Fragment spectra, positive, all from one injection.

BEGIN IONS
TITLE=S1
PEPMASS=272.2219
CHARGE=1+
114.0916 999 C6H12NO+
57.0706 172 C4H9+
132.1020 168 C6H14NO2+
71.0862 145 C5H11+
115.0756 39
141.1275 33
END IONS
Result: Composition C15H30NO3+; not identified further. Likely class: Fatty Acyls. (p = 1.00). It comes off at 8.0 min.

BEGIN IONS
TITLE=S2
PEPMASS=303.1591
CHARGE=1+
285.1485 999 C18H21O3+ loss of H2O
303.1598 596 precursor
225.1270 105 C16H17O+ loss of C2H6O3
157.1009 100 C12H13+
109.1016 91 C8H13+
95.0858 87 C7H11+
257.1534 87 C17H21O2+ loss of CH2O2
285.1826 75
270.1252 74
81.0704 65 C6H9+
145.1014 60 C11H13+
133.1015 54 C10H13+
107.0854 54 C8H11+
243.1376 48 C16H19O2+ loss of C2H4O2
201.1265 47
159.1163 45 C12H15+
121.1014 44 C9H13+
147.1169 42 C11H15+
END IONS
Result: Composition C18H23O4+; not identified further. (p = 1.00). It comes off at 8.0 min.

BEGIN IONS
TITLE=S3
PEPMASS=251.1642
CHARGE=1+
191.1430 999 C13H19O+ loss of C2H4O2
251.1654 352 precursor
205.1593 183 C14H21O+ loss of CH2O2
135.0806 163 C9H11O+
93.0702 146 C7H9+
95.0858 145 C7H11+
71.0862 124 C5H11+
233.1531 111 C15H21O2+ loss of H2O
107.0857 107 C8H11+
131.0855 105 C10H11+
99.0808 92 C6H11O+
81.0704 90 C6H9+
165.1275 80 C11H17O+ loss of C4H6O2
145.1010 80 C11H13+
119.0858 77 C9H11+
109.1013 74 C8H13+
105.0700 72 C8H9+
57.0705 68 C4H9+
END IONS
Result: Composition C15H23O3+; not identified further. (p = 1.00). It comes off at 8.0 min.

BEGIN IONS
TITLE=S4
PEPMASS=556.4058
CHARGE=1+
59.0498 999 C3H7O+
115.0756 495 C6H11O2+
117.0913 179 C6H13O2+
57.0342 169 C3H5O+
97.0651 149 C6H9O+
74.0969 124
89.0603 89 C4H9O2+
69.0706 70 C5H9+
139.1121 57 C9H15O+
97.1015 47 C7H13+
303.3169 46
131.0699 40
175.1343 31
101.0961 31
372.0803 31
543.8886 30
END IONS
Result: Likely formula C27H54O10 ([M+NH4]+, ion C27H58NO10+). Likely class: Organooxygen compounds. (p = 0.93). It comes off at 8.0 min.
Chance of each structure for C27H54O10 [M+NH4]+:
  CC(O)COC(C)COC(C)COC(C)COC(C)COC(C)COC(C)COC(C)COCC1CO1 (in silico), p=0.11
  CC(CO)OCC(C)OCC(C)OCC(C)OCC(C)OCC(C)OCC(C)OCC(C)OCC1CO1 (in silico), p=0.03
  other, p=0.86

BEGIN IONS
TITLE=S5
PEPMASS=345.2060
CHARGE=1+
327.1953 999 C21H27O3+ loss of H2O
159.0806 496 C11H11O+
199.1119 475 C14H15O+
285.1478 382
345.2059 380 precursor
239.1435 362 C17H19O+
133.0648 302 C9H9O+
145.0651 243 C10H9O+
217.1225 239 C14H17O2+
107.0859 173 C8H11+
299.1628 137
159.1171 112 C12H15+
173.0962 112 C12H13O+
185.1321 108 C14H17+
273.1481 108 C17H21O3+ loss of C4H8O
281.1891 105
303.3423 101
299.1982 97
END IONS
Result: Likely formula C21H28O4 ([M+H]+, ion C21H29O4+). (p = 0.72). It comes off at 8.0 min.
Chance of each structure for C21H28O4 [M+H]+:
  Methyl 15-hydroxy-7-oxodehydroabietate, COC(=O)C1(C)CCCC2(C)c3ccc(C(C)(C)O)cc3C(=O)CC12, p=0.08
  CC(C)c1cc2c(cc1C(=O)O)C1(C)CCCC(C)(C(=O)O)C1CC2, p=0.07
  CC12CCC3c4ccc(O)cc4CCC3C1C(CCC(=O)O)CC2O, p=0.04
  CCC(C)(O)c1ccc2c(c1)C(=O)CC1C(C)(C(=O)O)CCCC21C (in silico), p=0.03
  other, p=0.78

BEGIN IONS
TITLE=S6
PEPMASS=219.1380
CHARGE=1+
219.1380 999 precursor
121.1014 781 C9H13+ loss of C5H6O2
203.1431 466
159.1167 353 C12H15+ loss of C2H4O2
119.0857 272 C9H11+
145.1016 253 C11H13+ loss of C3H6O2
201.1643 238
135.1170 225 C10H15+ loss of C4H4O2
107.0857 221 C8H11+
105.0703 221 C8H9+
159.0804 198 C11H11O+ loss of C3H8O
173.1329 181 C13H17+ loss of CH2O2
131.0858 171 C10H11+ loss of C4H8O2
81.0704 171 C6H9+
109.1018 162 C8H13+
201.1276 157 C14H17O+ loss of H2O
177.0909 145 C11H13O2+ loss of C3H6
161.1326 145 C12H17+ loss of C2H2O2
END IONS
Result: Composition C14H19O2+; not identified further. (p = 0.99). It comes off at 8.1 min.

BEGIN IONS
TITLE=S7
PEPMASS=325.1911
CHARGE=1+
86.0606 999 C4H8NO+
179.1179 996 C10H15N2O+
152.1070 900 C9H14NO+
240.1385 293 C16H18NO+ loss of C4H7NO
223.1121 243 C16H15O+
325.1868 231
307.1349 221
307.1715 158
131.0488 107 C9H7O+
195.1167 91 C15H15+
81.0702 85 C6H9+
136.0753 77 C8H10NO+
95.0860 73 C7H11+
205.1009 70 C16H13+
279.1770 65
93.0701 57 C7H9+
107.0853 55 C8H11+
107.0492 55 C7H7O+
END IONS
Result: Composition C20H25N2O2+; not identified further. (p = 0.98). It comes off at 8.1 min.

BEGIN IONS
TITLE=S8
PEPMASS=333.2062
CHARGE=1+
107.0859 999 C8H11+
167.1068 862 C10H15O2+
333.2041 413 precursor
287.2006 399 C19H27O2+ loss of CH2O2
121.1016 258 C9H13+
149.0959 233 C10H13O+
95.0861 170 C7H11+
139.1111 150 C9H15O+
109.1011 149 C8H13+
173.1321 142 C13H17+
315.1946 139
243.2099 136
269.1888 127
81.0703 126 C6H9+
159.1164 126 C12H15+
185.1324 114 C14H17+
241.1945 112 C18H25+ loss of C2H4O4
133.1012 106 C10H13+
END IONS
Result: Composition C20H29O4+; not identified further. (p = 1.00). It comes off at 8.1 min.

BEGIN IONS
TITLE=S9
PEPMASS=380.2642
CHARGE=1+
77.0239 999 C2H5O3+
55.0549 806 C4H7+
74.0970 679
131.0702 671 C6H11O3+
73.0654 515 C4H9O+
57.0342 231 C3H5O+
89.0602 157 C4H9O2+
221.0751 125
71.0497 110 C4H7O+
317.1721 85
204.1131 76
57.0705 73 C4H9+
85.0282 72 C4H5O2+
59.0498 71 C3H7O+
121.1004 62 C9H13+
END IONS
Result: Composition C18H38NO7+; not identified further. (p = 0.92). It comes off at 8.2 min.

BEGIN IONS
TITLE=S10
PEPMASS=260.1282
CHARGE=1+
186.0914 999 C12H12NO+ loss of C3H6O2
168.0809 210 C12H10N+ loss of C3H8O3
105.0339 126 C7H5O+
158.0964 48 C11H12N+
167.0731 45
69.0342 36
169.0887 36
143.0730 33
130.0653 33
END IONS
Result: Likely formula C15H17NO3 ([M+H]+, ion C15H18NO3+). (p = 0.75). It comes off at 8.2 min.

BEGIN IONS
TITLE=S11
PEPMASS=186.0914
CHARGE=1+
186.0913 999 precursor
168.0807 521 C12H10N+ loss of H2O
105.0338 265 C7H5O+ loss of C5H7N
167.0730 147 C12H9N+•
143.0730 112 C10H9N+•
130.0652 109 C9H8N+ loss of C3H4O
169.0882 109 C12H11N+•
158.0966 98 C11H12N+ loss of CO
69.0341 82 C4H5O+
158.0602 58 C10H8NO+ loss of C2H4
80.0500 50 C5H6N+
55.9351 44
141.0696 43 C11H9+ loss of CH3NO
132.0444 40 C8H6NO+ loss of C4H6
144.0810 36 C10H10N+ loss of C2H2O
118.0653 36 C8H8N+ loss of C4H4O
113.9639 34
93.0580 30
END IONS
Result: Composition C12H12NO+; not identified further. (p = 0.99). It comes off at 8.2 min.

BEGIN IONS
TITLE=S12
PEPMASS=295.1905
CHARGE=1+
57.0706 999 C4H9+
193.1224 679 C12H17O2+
137.0599 622 C8H9O2+
179.1068 368 C11H15O2+
165.0549 343 C9H9O3+
133.1017 322 C10H13+
101.0236 296 C4H5O3+
83.0862 279 C6H11+
221.1164 260
183.0653 248 C9H11O4+
267.1950 202 C16H27O3+ loss of CO
175.1118 195 C12H15O+
123.0444 189 C7H7O2+
97.1015 169 C7H13+
249.1844 160 C16H25O2+ loss of CH2O2
151.1114 158 C10H15O+
119.0856 140 C9H11+
85.0287 135 C4H5O2+
END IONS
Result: Composition C17H27O4+; not identified further. (p = 0.99). It comes off at 8.2 min.

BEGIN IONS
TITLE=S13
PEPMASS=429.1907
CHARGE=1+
119.0858 999 C9H11+
133.0649 367 C9H9O+
217.7653 145
69.0341 137 C4H5O+
105.0701 103 C8H9+
371.2381 65
107.0857 56 C8H11+
135.0804 53 C9H11O+
303.3113 35
74.0968 35
55.0550 30
END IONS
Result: Composition C24H29O7+; not identified further. (p = 0.94). It comes off at 8.3 min.

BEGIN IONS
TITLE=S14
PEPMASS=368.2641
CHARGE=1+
89.0603 999 C4H9O2+
101.0964 679 C6H13O+
207.1587 477 C10H23O4+
57.0706 429 C4H9+
151.0966 325 C6H15O4+
145.1228 320 C8H17O2+
218.8447 246
55.0551 221 C4H7+
133.0863 213 C6H13O3+
74.0972 199
189.1486 197 C10H21O3+
83.0861 172 C6H11+
89.0240 169 C3H5O3+
277.1653 169
73.0291 131 C3H5O2+
73.0654 115 C4H9O+
109.0653 96 C7H9O+
218.8196 90
END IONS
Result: Likely formula C17H34O7 ([M+NH4]+, ion C17H38NO7+). (p = 0.97). It comes off at 8.3 min.

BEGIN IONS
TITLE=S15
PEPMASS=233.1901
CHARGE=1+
191.1431 999 C13H19O+ loss of C3H6
119.0859 519 C9H11+
233.1897 412 precursor
95.0859 326 C7H11+
113.0963 319 C7H13O+
173.1329 225 C13H17+ loss of C3H8O
121.1014 220 C9H13+
177.1277 208 C12H17O+ loss of C4H8
159.1171 185 C12H15+ loss of C4H10O
59.0499 172 C3H7O+
109.1013 151 C8H13+
187.1487 138 C14H19+ loss of C2H6O
133.1012 135 C10H13+
175.1478 133 C13H19+ loss of C3H6O
215.1800 129 C16H23+ loss of H2O
105.0702 124 C8H9+
145.1011 115 C11H13+ loss of C5H12O
189.1632 114 C14H21+ loss of C2H4O
END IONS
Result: Composition C16H25O+; not identified further. (p = 1.00). It comes off at 8.4 min.

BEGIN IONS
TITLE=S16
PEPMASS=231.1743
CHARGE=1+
161.0961 999 C11H13O+ loss of C5H10
231.1744 779 precursor
133.1013 148 C10H13+ loss of C6H10O
175.1121 145 C12H15O+ loss of C4H8
147.1169 125 C11H15+ loss of C5H8O
69.0705 123 C5H9+
189.1273 85 C13H17O+ loss of C3H6
213.1639 67 C16H21+ loss of H2O
157.1012 65 C12H13+ loss of C4H10O
185.1327 64 C14H17+ loss of C2H6O
171.1167 62 C13H15+ loss of C3H8O
119.0856 51 C9H11+
190.1346 45
175.0582 41
147.0804 34
217.1614 34
189.1633 34
174.0540 33
END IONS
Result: Composition C16H23O+; not identified further. (p = 0.99). It comes off at 8.4 min.

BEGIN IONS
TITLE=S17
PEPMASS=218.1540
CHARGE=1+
119.0857 999 C9H11+ loss of C5H9NO
218.1538 610 precursor
173.1324 358 C13H17+ loss of CH3NO
134.0965 72 C9H12N+ loss of C5H8O
69.0703 60 C5H9+
145.1013 57 C11H13+ loss of C3H7NO
58.0656 44 C3H8N+
83.0499 42 C5H7O+
END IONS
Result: Composition C14H20NO+; not identified further. Likely class: Benzene and substituted derivatives. (p = 0.99). It comes off at 8.4 min.

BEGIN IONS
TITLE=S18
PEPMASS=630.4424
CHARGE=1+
59.0498 999 C3H7O+
131.0704 610 C6H11O3+
103.0757 139 C5H11O2+
117.0913 92 C6H13O2+
117.0550 49 C5H9O3+
73.0655 48 C4H9O+
57.0342 34
END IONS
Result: Likely formula C30H60O12 ([M+NH4]+, ion C30H64NO12+). (p = 0.95). It comes off at 8.4 min.
Chance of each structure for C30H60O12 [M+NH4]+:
  CC(O)COC(C)COC(C)COC(C)COC(C)COC(C)COC(C)COC(C)COC(C)COC(C)C(=O)O (in silico), p=0.11
  CC(O)COC(C)COC(C)COC(C)COC(C)COC(C)COC(C)COC(C)COC(C)COCCC(=O)O, p=0.04
  other, p=0.85

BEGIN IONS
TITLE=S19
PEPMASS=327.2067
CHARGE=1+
179.1180 999 C10H15N2O+
152.1070 832 C9H14NO+
86.0606 680 C4H8NO+
242.1540 435 C16H20NO+ loss of C4H7NO
225.1274 316 C16H17O+
136.0758 109 C8H10NO+
327.2035 65 precursor
207.1171 57 C16H15+
94.0656 57 C6H8N+
145.0649 45 C10H9O+
197.1328 40 C15H17+
END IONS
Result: Composition C20H27N2O2+; not identified further. (p = 0.95). It comes off at 8.4 min.

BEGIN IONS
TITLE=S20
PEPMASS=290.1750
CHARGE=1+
244.1695 999 C16H22NO+ loss of CH2O2
122.0603 456 C7H8NO+
154.0499 317 C7H8NO3+
290.1771 153 precursor
135.1169 135 C10H15+
97.0289 86 C5H5O2+
145.1013 86 C11H13+
202.1232 78 C13H16NO+ loss of C4H8O2
216.1749 77 C15H22N+ loss of C2H2O3
93.0703 70 C7H9+
187.1484 66 C14H19+
168.0658 65 C8H10NO3+
107.0861 61 C8H11+
123.1168 52 C9H15+
81.0704 51 C6H9+
133.1016 49 C10H13+
126.0551 48 C6H8NO2+
110.0603 47 C6H8NO+
END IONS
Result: Composition C17H24NO3+; not identified further. (p = 1.00). It comes off at 8.4 min.

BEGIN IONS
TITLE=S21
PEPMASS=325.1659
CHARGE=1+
325.1657 999 precursor
122.0603 611 C7H8NO+
178.1338 554 C10H16N3+
165.1026 382 C9H13N2O+
307.1574 359
215.1174 241 C13H15N2O+
206.1284 227 C11H16N3O+
56.0500 143 C3H6N+
81.0703 121 C6H9+
131.0485 117 C9H7O+
294.1224 115
303.3285 108
200.0802 107
95.0858 105 C7H11+
94.0651 87 C6H8N+
107.0491 83 C7H7O+
191.1048 81 C10H13N3O+•
205.1202 80
END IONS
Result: Likely formula C18H20N4O2 ([M+H]+, ion C18H21N4O2+). (p = 0.84). It comes off at 8.5 min.
Chance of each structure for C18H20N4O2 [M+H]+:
  Cc1c(NC(=O)C2(C#N)CCCC2)c(=O)n(-c2ccccc2)n1C, p=0.07
  C=NC=C(C=CC)C(=O)Nc1c(C)n(C)n(-c2ccccc2)c1=O, p=0.03
  other, p=0.90

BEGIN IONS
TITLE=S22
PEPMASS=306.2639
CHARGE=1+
73.0654 999 C4H9O+
55.0549 135 C4H7+
219.2551 111
303.3128 34
END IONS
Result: Composition C16H36NO4+; not identified further. (p = 0.94). It comes off at 8.5 min.
Chance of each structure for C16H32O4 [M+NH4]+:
  1,6,11,16-tetraoxacycloicosane, C1CCOCCCCOCCCCOCCCCOC1, p=0.34
  other, p=0.66

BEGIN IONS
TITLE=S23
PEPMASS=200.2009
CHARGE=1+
200.2009 999 precursor
142.1227 254 C8H16NO+ loss of C4H10
157.1463 132
158.1540 126 C9H20NO+ loss of C3H6
128.9511 78
146.9615 75
74.0969 42 C4H12N+
140.1433 40 C9H18N+ loss of C3H8O
55.9350 38
130.1227 34 C7H16NO+ loss of C5H10
75.1003 28
135.9456 27
153.9560 26
57.0705 25 C4H9+
119.0858 22
158.9606 20
88.9687 18
176.9720 17
END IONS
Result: Likely formula C12H25NO ([M+H]+, ion C12H26NO+). (p = 0.95). It comes off at 8.5 min.

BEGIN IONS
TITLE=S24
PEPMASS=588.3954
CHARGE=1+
89.0602 999 C4H9O2+
101.0965 388 C6H13O+
145.1224 365 C8H17O2+
57.0705 211 C4H9+
73.0291 211 C3H5O2+
55.0549 138 C4H7+
133.0856 125 C6H13O3+
189.1481 121 C10H21O3+
251.1845 95
321.1889 91
117.0911 86 C6H13O2+
73.0653 82 C4H9O+
87.0447 79 C4H7O2+
177.1122 77 C8H17O4+
83.0860 74 C6H11+
109.0650 55 C7H9O+
231.1224 52 C11H19O5+
115.0392 50 C5H7O3+
END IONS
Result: Likely formula C27H54O12 ([M+NH4]+, ion C27H58NO12+). (p = 0.98). It comes off at 8.6 min.

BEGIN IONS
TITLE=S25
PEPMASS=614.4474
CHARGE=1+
59.0498 999 C3H7O+
117.0914 212 C6H13O2+
115.0757 146 C6H11O2+
57.0340 87 C3H5O+
74.0968 61
303.3217 54
69.0704 43 C5H9+
97.0648 43 C6H9O+
97.1016 37
103.0755 32
103.0391 31
END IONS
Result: Likely formula C30H60O11 ([M+NH4]+, ion C30H64NO11+). Likely class: Organooxygen compounds. (p = 0.93). It comes off at 8.6 min.
Chance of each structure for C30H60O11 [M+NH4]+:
  CC(O)COC(C)COC(C)COC(C)COC(C)COC(C)COC(C)COC(C)COC(C)COCC1CO1 (in silico), p=0.16
  CC(CO)OCC(C)OCC(C)OCC(C)OCC(C)OCC(C)OCC(C)OCC(C)OCC(C)OCC1CO1 (in silico), p=0.06
  other, p=0.78

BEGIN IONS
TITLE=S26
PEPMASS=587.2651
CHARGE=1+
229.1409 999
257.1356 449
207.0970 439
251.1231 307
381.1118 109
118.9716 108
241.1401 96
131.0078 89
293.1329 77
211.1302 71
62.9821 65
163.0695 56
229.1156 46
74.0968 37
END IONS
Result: Unassigned. It comes off at 8.6 min.

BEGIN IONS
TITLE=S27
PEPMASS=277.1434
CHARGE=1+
149.0234 999 C8H5O3+
57.0705 265 C4H9+
175.0754 145 C11H11O2+
55.0549 131 C4H7+
203.0695 57
121.1008 57 C9H13+
147.1163 47 C11H15+
107.0856 43 C8H11+
245.0579 41
119.0858 37
231.1725 36
145.1005 36
81.0702 32
91.0550 32
161.0956 32
95.0859 31
END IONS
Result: Composition C16H21O4+; not identified further. Likely class: Benzene and substituted derivatives. (p = 1.00). It comes off at 8.6 min.
Chance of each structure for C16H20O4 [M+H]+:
  Phthalic acid, isobutyl 2-methylallyl ester, C=C(C)COC(=O)c1ccccc1C(=O)OCC(C)C, p=0.09
  C=C(C)COC(=O)c1ccccc1C(=O)OCCCC (in silico), p=0.04
  other, p=0.87

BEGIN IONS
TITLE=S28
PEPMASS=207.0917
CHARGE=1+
207.0916 999 precursor
180.0807 134 C13H10N+ loss of HCN
190.0652 73 C14H8N+ loss of NH3
205.0760 27
192.0681 26 C13H8N2+•
191.0730 24 C14H9N+•
196.0752 16
153.0698 15 C12H9+ loss of C2H2N2
189.1641 12
167.0727 9
178.0782 8
147.1168 8
115.9641 7
179.0727 7
119.0855 7
107.0854 6
133.1013 6
194.0603 6
END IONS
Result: Composition C14H11N2+; not identified further. (p = 1.00). It comes off at 8.7 min.

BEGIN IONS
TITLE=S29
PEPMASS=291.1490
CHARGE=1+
291.1492 999 precursor
208.0758 586 C14H10NO+ loss of C5H9N
210.0913 569 C14H12NO+ loss of C5H7N
194.0967 342 C14H12N+ loss of C5H7NO
235.0867 287 C15H11N2O+ loss of C4H8
180.0808 199 C13H10N+
209.1072 188 C14H13N2+ loss of C5H6O
165.0699 97 C13H9+
193.0877 87
195.0807 53 C14H11O+ loss of C5H8N2
192.0815 51 C14H10N+ loss of C5H9NO
181.0647 47 C13H9O+
55.0550 46 C4H7+
179.0866 45 C14H11+
153.0696 34 C12H9+
167.0856 31 C13H11+
98.0604 28 C5H8NO+
190.0651 27 C14H8N+
END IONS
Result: Formula only (level 4): ion C19H19N2O+; adduct uncertain. It comes off at 8.7 min.

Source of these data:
Source given for the study: environmental samples
Instrument: Q Exactive HF
Preparation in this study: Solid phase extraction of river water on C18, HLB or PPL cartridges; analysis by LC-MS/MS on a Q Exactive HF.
Extract: HLB solid phase extraction
Material: river water dissolved organic matter
Title: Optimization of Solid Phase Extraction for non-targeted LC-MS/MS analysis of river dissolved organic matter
